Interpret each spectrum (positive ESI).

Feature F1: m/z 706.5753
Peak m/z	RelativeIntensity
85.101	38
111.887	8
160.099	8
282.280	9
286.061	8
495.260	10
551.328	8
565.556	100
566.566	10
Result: Composition C39H81NO7P+; not identified further. Likely class: Glycerophospholipids. RT 1007 s. CE 30.
Peaks: 85.101: C6H13+ | 565.556: C37H73O3+

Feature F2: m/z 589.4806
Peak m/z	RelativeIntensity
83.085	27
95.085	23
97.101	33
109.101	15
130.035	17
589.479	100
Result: Tentative composition C35H66NaO5+. RT 937 s. CE 30.
Peaks: 83.085: C6H11+ | 95.085: C7H11+ | 97.101: C7H13+ | 109.101: C8H13+ | 589.479: precursor

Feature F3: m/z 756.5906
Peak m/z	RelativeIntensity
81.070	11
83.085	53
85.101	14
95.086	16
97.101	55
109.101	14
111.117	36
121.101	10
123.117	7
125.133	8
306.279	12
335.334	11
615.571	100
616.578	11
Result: Likely formula C43H82NO7P ([M+H]+, ion C43H83NO7P+). Likely class: Glycerophospholipids. RT 941 s. CE 30.
Peaks: 81.070: C6H9+ | 83.085: C6H11+ | 85.101: C6H13+ | 95.086: C7H11+ | 97.101: C7H13+ | 109.101: C8H13+ | 111.117: C8H15+ | 121.101: C9H13+ | 123.117: C9H15+ | 125.133: C9H17+ | 306.279: C20H36NO+ | 615.571: C41H75O3+ | 616.578: C37H79NO3P+

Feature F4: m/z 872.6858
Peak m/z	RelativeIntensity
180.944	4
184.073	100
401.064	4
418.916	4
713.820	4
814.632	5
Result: Unassigned. RT 929 s. CE 30.

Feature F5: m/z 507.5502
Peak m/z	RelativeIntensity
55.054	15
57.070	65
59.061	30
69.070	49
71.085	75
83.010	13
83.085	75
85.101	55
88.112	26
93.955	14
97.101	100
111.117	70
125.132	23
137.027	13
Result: Tentative composition C35H71O+. RT 976 s. CE 30.
Structure candidates for C35H70O [M+H]+, most likely first: 5% 6-pentatriacontanone, CCCCCCCCCCCCCCCCCCCCCCCCCCCCCC(=O)CCCCC | 4% 18-pentatriacontanone, CCCCCCCCCCCCCCCCCC(=O)CCCCCCCCCCCCCCCCC | 4% pentatriacontan-16-one, CCCCCCCCCCCCCCCCCCCC(=O)CCCCCCCCCCCCCCC | 4% pentatriacontan-8-one, CCCCCCCCCCCCCCCCCCCCCCCCCCCC(=O)CCCCCCC | 83% other
Peaks: 55.054: C4H7+ | 57.070: C4H9+ | 69.070: C5H9+ | 71.085: C5H11+ | 83.085: C6H11+ | 85.101: C6H13+ | 97.101: C7H13+ | 111.117: C8H15+ | 125.132: C9H17+

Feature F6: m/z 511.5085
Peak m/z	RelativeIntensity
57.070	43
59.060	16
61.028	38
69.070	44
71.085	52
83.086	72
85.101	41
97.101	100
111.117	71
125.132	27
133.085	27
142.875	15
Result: Tentative composition C33H67O3+. RT 990 s. CE 30.
Peaks: 57.070: C4H9+ | 61.028: C2H5O2+ | 69.070: C5H9+ | 71.085: C5H11+ | 83.086: C6H11+ | 85.101: C6H13+ | 97.101: C7H13+ | 111.117: C8H15+ | 125.132: C9H17+

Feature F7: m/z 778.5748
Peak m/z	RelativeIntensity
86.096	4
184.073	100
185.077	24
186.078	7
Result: Likely formula C45H80NO7P ([M+H]+, ion C45H81NO7P+). RT 949 s. CE 30.
Peaks: 184.073: C5H15NO4P+

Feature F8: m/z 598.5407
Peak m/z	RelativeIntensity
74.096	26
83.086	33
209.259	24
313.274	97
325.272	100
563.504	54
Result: Composition C36H72NO5+; not identified further. Likely class: Glycerolipids. RT 998 s. CE 30.
Peaks: 83.086: C6H11+ | 313.274: C19H37O3+ | 325.272: C20H37O3+ | 563.504: C36H67O4+ loss of H2O + NH3

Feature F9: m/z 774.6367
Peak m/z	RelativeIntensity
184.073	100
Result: [M+H]+ of PC O-36:1, C44H88NO7P. RT 986 s. CE 30.
Peaks: 184.073: C5H15NO4P+

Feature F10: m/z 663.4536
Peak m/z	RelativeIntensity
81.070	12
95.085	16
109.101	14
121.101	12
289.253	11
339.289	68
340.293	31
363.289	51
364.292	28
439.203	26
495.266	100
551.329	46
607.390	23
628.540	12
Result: Likely formula C42H63O4P ([M+H]+, ion C42H64O4P+). RT 981 s. CE 30.
Structure candidates for C42H63O4P [M+H]+, most likely first: 28% Tris(2,4-di-tert-butylphenyl)phosphate, CC(C)(C)c1ccc(OP(=O)(Oc2ccc(C(C)(C)C)cc2C(C)(C)C)Oc2ccc(C(C)(C)C)cc2C(C)(C)C)c(C(C)(C)C)c1 | 4% tris(3,5-ditert-butylphenyl) phosphate, CC(C)(C)c1cc(OP(=O)(Oc2cc(C(C)(C)C)cc(C(C)(C)C)c2)Oc2cc(C(C)(C)C)cc(C(C)(C)C)c2)cc(C(C)(C)C)c1 | 3% tris(2,5-ditert-butylphenyl) phosphate, CC(C)(C)c1ccc(C(C)(C)C)c(OP(=O)(Oc2cc(C(C)(C)C)ccc2C(C)(C)C)Oc2cc(C(C)(C)C)ccc2C(C)(C)C)c1 | 65% other
Peaks: 81.070: C6H9+ | 95.085: C7H11+ | 109.101: C8H13+ | 121.101: C9H13+ | 439.203: C26H32O4P+ | 495.266: C30H40O4P+ | 551.329: C34H48O4P+ | 607.390: C38H56O4P+ loss of C4H8

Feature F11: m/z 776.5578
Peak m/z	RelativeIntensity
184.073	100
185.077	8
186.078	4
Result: Likely formula C45H78NO7P ([M+H]+, ion C45H79NO7P+). Likely class: Glycerophospholipids. RT 954 s. CE 30.
Peaks: 184.073: C5H15NO4P+

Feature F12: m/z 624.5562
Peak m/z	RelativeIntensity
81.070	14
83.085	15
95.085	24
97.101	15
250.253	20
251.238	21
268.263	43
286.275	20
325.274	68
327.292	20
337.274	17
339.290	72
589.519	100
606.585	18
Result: Composition C38H74NO5+; not identified further. Likely class: Glycerolipids. RT 1005 s. CE 30.
Peaks: 81.070: C6H9+ | 83.085: C6H11+ | 95.085: C7H11+ | 97.101: C7H13+ | 250.253: C17H32N+ | 268.263: C17H34NO+ | 325.274: C20H37O3+ | 327.292: C23H37N+• | 339.290: C21H39O3+ | 589.519: C38H69O4+ loss of H2O + NH3

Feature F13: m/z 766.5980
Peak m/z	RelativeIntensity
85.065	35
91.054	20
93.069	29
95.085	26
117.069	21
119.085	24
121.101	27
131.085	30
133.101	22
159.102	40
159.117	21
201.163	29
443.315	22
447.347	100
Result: Tentative composition C48H80NO6+. RT 1003 s. CE 30.
Peaks: 85.065: C5H9O+ | 91.054: C7H7+ | 93.069: C7H9+ | 95.085: C7H11+ | 117.069: C9H9+ | 119.085: C9H11+ | 121.101: C9H13+ | 131.085: C10H11+ | 133.101: C10H13+ | 159.102: C8H15O3+ | 159.117: C12H15+ | 201.163: C15H21+ | 443.315: C28H43O4+ | 447.347: C28H47O4+

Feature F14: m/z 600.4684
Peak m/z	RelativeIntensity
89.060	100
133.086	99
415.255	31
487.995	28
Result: [M+NH4]+ of C30H62O10: Polidocanol, CCCCCCCCCCCCOCCOCCOCCOCCOCCOCCOCCOCCOCCO, or an isomer much like it. RT 986 s. CE 30.
Structure candidates for C30H62O10 [M+NH4]+, most likely first: 42% Polidocanol, CCCCCCCCCCCCOCCOCCOCCOCCOCCOCCOCCOCCOCCO | 58% other
Peaks: 89.060: C4H9O2+ | 133.086: C6H13O3+

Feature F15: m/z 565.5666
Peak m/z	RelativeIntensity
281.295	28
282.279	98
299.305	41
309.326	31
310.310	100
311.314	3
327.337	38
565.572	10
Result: Composition C36H73N2O2+; not identified further. Likely class: Fatty Acyls. RT 1002 s. CE 30.
Peaks: 281.295: C18H37N2+ | 282.279: C18H36NO+ | 299.305: C18H39N2O+ | 309.326: C20H41N2+ | 310.310: C20H40NO+ | 327.337: C20H43N2O+ | 565.572: precursor

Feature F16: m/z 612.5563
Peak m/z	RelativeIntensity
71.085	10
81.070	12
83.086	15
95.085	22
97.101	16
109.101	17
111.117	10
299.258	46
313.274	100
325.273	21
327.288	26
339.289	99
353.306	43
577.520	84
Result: Fragments are those of a diacylglycerol. Mass fits DG 34:1, C37H70O5, as [M+NH4]+. Only the total of carbons and double bonds is known. RT 1020 s. CE 30.
Peaks: 71.085: C5H11+ | 81.070: C6H9+ | 83.086: C6H11+ | 95.085: C7H11+ | 97.101: C7H13+ | 109.101: C8H13+ | 111.117: C8H15+ | 299.258: C18H35O3+ | 313.274: C19H37O3+ | 325.273: C20H37O3+ | 327.288: C20H39O3+ | 339.289: C21H39O3+

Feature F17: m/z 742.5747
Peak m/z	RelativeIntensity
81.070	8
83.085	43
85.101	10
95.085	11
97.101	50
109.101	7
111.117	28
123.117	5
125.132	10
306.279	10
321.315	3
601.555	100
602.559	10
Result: Tentative composition C42H81NO7P+. RT 915 s. CE 30.
Peaks: 81.070: C6H9+ | 83.085: C6H11+ | 85.101: C6H13+ | 95.085: C7H11+ | 97.101: C7H13+ | 109.101: C8H13+ | 111.117: C8H15+ | 123.117: C9H15+ | 125.132: C9H17+ | 306.279: C20H36NO+ | 601.555: C40H73O3+

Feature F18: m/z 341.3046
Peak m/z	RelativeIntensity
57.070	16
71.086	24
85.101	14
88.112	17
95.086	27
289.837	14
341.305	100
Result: Composition C21H41O3+; not identified further. Likely class: Glycerolipids. Possibly formed in the source. RT 973 s. CE 30.
Peaks: 57.070: C4H9+ | 71.086: C5H11+ | 85.101: C6H13+ | 95.086: C7H11+ | 341.305: precursor

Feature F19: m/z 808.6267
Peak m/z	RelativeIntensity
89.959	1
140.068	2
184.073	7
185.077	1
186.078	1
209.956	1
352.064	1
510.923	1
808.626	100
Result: Unassigned. RT 970 s. CE 30.

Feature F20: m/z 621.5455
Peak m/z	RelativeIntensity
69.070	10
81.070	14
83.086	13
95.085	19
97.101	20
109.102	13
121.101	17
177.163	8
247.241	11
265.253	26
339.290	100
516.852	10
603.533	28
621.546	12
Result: Likely formula C39H72O5 ([M+H]+, ion C39H73O5+). Likely class: Glycerolipids. RT 1022 s. CE 30.
Peaks: 69.070: C5H9+ | 81.070: C6H9+ | 83.086: C6H11+ | 95.085: C7H11+ | 97.101: C7H13+ | 109.102: C8H13+ | 121.101: C9H13+ | 177.163: C13H21+ | 247.241: C18H31+ | 265.253: C18H33O+ | 339.290: C21H39O3+ | 603.533: C39H71O4+ loss of H2O | 621.546: precursor

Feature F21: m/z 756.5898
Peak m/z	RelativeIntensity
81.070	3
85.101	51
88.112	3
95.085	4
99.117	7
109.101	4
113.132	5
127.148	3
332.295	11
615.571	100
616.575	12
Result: Likely formula C43H82NO7P ([M+H]+, ion C43H83NO7P+). RT 973 s. CE 30.
Peaks: 85.101: C6H13+ | 99.117: C7H15+ | 113.132: C8H17+ | 332.295: C22H38NO+ | 615.571: C41H75O3+

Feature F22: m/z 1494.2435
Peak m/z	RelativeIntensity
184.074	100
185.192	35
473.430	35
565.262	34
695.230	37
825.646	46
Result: Unknown. RT 970 s. CE 30.

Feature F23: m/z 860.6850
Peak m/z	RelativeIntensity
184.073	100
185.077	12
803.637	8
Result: Not annotated. RT 984 s. CE 30.

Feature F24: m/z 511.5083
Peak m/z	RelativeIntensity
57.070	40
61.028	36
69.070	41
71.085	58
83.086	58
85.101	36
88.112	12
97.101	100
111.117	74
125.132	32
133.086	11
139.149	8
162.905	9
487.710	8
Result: Likely formula C33H66O3 ([M+H]+, ion C33H67O3+). RT 961 s. CE 30.
Peaks: 57.070: C4H9+ | 61.028: C2H5O2+ | 69.070: C5H9+ | 71.085: C5H11+ | 83.086: C6H11+ | 85.101: C6H13+ | 97.101: C7H13+ | 111.117: C8H15+ | 125.132: C9H17+ | 139.149: C10H19+

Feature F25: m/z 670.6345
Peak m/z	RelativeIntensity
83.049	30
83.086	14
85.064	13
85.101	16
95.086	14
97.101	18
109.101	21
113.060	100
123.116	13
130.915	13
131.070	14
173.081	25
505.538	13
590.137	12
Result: Likely formula C41H80O5 ([M+NH4]+, ion C41H84NO5+). RT 962 s. CE 30.
Peaks: 83.049: C5H7O+ | 83.086: C6H11+ | 85.064: C5H9O+ | 85.101: C6H13+ | 95.086: C7H11+ | 97.101: C7H13+ | 109.101: C8H13+ | 113.060: C6H9O2+ | 123.116: C9H15+ | 131.070: C6H11O3+ | 173.081: C8H13O4+

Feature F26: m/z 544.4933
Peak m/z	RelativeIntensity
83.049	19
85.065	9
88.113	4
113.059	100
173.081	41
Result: Likely formula C32H62O5 ([M+NH4]+, ion C32H66NO5+). RT 923 s. CE 30.
Peaks: 83.049: C5H7O+ | 85.065: C5H9O+ | 113.059: C6H9O2+ | 173.081: C8H13O4+

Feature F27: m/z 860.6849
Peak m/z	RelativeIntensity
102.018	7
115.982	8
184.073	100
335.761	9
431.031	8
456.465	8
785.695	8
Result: No annotation. RT 955 s. CE 30.

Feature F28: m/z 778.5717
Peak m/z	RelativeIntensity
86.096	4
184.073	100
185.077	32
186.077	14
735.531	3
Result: Composition C43H82NNaO7P+; not identified further. Another ion of the same compound would help confirm this. RT 992 s. CE 30.
Peaks: 86.096: C5H12N+

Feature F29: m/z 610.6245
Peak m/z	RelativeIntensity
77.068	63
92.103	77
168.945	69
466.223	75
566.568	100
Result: No annotation. RT 1005 s. CE 30.

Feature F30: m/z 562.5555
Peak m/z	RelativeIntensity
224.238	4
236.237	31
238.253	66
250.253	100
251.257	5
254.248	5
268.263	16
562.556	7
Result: Composition C37H72NO2+; not identified further. Likely class: Sphingolipids. RT 992 s. CE 30.
Peaks: 224.238: C15H30N+ | 236.237: C16H30N+ | 238.253: C16H32N+ | 250.253: C17H32N+ | 254.248: C16H32NO+ | 268.263: C17H34NO+ | 562.556: precursor

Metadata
Source: Caenorhabditis elegans
Instrument: Thermo Orbitrap ID-X Tribrid
Sample metadata: genotype: wild type; method: positive mode lipidomics, C18; material: whole worms (day 1 adults); medium: NGM plates with OP50, 51 mM NaCl; time: day 1 adult; sample source: C.Elegans tissue
Dataset: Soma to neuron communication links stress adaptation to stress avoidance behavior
